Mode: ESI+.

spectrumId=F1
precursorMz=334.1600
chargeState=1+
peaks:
203.067,142 = C7H11N2O5+ (loss of C6H13NO2);
187.145,147 = C9H19N2O2+ (loss of C4H5NO5);
175.072,192 = C6H11N2O4+ (loss of C7H13NO3);
173.129,222 = C8H17N2O2+ (loss of C5H7NO5);
170.060,390 = C11H8NO+ (loss of C2H16N2O6);
159.092,568 = C10H11N2+ (loss of C3H13NO7);
157.061,311 = C6H9N2O3+ (loss of C7H15NO4);
147.076,163 = C5H11N2O3+ (loss of C8H13NO4);
132.102,190 = C6H14NO2+;
130.065,412 = C9H8N+;
130.050,179 = C5H8NO3+;
129.102,218;
115.050,185 = C4H7N2O2+;
110.072,152 = C5H8N3+;
87.100,158;
86.097,999 = C5H12N+;
84.081,557 = C5H10N+;
84.045,179 = C4H6NO+;
74.060,144 = C3H8NO+;
72.081,233 = C4H10N+;
70.066,332 = C4H8N+;
60.045,315 = C2H6NO+
Interpretation: Likely formula C13H23N3O7 ([M+H]+, ion C13H24N3O7+). Estimated probability 0.97. Retention time: 37 s.

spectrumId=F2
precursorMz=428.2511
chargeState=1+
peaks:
313.188,175 = C14H25N4O4+ (loss of C5H9NO2);
244.166,236 = C11H22N3O3+ (loss of C8H12N2O3);
230.114,314 = C9H16N3O4+ (loss of C10H18N2O2);
229.155,114 = C11H21N2O3+ (loss of C8H13N3O3);
213.087,243 = C9H13N2O4+;
212.103,179 = C9H14N3O3+;
199.144,310 = C10H19N2O2+;
196.061,320 = C9H10NO4+;
195.076,368 = C9H11N2O3+;
187.108,255 = C8H15N2O3+;
171.149,493 = C9H19N2O+;
171.077,115 = C7H11N2O3+;
156.077,102 = C6H10N3O2+;
129.102,596;
120.081,93 = C8H10N+;
116.071,199 = C5H10NO2+;
110.072,294 = C5H8N3+;
87.056,152 = C3H7N2O+;
86.097,301 = C5H12N+;
84.081,325 = C5H10N+;
72.081,999 = C4H10N+;
70.066,678 = C4H8N+
Interpretation: Likely formula C19H33N5O6 ([M+H]+, ion C19H34N5O6+). Estimated probability 0.99. Retention time: 38 s.
Chance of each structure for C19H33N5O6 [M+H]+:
CC(C)C(N)C(=O)NC(C(=O)NC(CC(N)=O)C(=O)N1CCCC1C(=O)O)C(C)C (in silico), p=0.20
none of these, p=0.80

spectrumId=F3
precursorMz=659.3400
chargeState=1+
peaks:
526.268,39;
473.233,50;
438.199,68;
285.156,136;
251.119,32;
242.150,43 = C11H20N3O3+;
214.156,52;
143.118,38;
132.077,33;
129.102,59;
126.092,999 = C7H12NO+;
116.071,74 = C5H10NO2+;
101.081,28;
101.072,36;
86.097,72 = C5H12N+;
85.029,31;
84.081,528 = C5H10N+;
74.060,37;
72.081,44 = C4H10N+;
70.066,175 = C4H8N+;
51.035,31
Interpretation: Likely formula C27H46N8O11 ([M+H]+, ion C27H47N8O11+). Estimated probability 0.93. Retention time: 43 s.

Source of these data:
Species: Mus musculus
MS platform: Q Exactive
Sample metadata: method: reverse phase C18, positive ESI, Q Exactive; extract: methanol-water (1:1); material: jejunum
Title: ABX 3D Mouse Plates 1-16
Repository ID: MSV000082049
